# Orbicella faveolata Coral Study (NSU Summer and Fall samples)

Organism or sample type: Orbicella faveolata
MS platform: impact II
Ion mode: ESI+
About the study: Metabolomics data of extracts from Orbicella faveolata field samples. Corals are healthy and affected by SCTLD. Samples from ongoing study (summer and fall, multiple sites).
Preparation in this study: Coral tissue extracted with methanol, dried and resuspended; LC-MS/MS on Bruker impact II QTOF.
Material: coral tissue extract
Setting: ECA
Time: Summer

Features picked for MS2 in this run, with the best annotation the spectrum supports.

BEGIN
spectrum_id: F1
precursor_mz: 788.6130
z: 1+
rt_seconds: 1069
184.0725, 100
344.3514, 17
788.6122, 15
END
Likely formula C44H86NO8P ([M+H]+, ion C44H87NO8P+). Class: Glycerophospholipids.

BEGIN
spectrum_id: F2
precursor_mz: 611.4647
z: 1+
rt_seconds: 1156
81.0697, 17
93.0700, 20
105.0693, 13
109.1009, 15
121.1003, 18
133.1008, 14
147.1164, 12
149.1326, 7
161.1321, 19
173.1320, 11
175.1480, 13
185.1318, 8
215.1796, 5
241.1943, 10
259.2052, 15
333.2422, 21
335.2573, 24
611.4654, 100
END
Likely formula C39H62O5 ([M+H]+, ion C39H63O5+).

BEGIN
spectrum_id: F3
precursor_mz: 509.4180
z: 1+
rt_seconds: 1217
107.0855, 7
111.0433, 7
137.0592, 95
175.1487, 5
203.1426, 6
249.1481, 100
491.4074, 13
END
Tentative composition C31H57O5+.

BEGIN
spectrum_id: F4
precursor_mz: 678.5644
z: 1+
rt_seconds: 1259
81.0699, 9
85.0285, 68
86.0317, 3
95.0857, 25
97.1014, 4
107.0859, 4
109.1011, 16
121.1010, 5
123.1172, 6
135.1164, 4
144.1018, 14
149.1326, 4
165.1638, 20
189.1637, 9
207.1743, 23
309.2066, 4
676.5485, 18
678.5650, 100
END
Tentative composition C41H76NO6+. This ion alone may not settle the call.

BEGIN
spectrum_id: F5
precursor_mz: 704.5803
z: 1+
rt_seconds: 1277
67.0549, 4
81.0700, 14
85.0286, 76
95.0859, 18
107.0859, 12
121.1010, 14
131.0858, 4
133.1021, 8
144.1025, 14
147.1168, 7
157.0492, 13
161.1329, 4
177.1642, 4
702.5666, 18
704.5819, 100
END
Level 4: C43H78NO6+.

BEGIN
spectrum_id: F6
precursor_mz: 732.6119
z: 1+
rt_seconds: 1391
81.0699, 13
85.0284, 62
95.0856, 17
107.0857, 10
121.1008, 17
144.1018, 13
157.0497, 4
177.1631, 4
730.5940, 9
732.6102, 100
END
Precursor ion composition C45H82NO6+; no structure assigned.
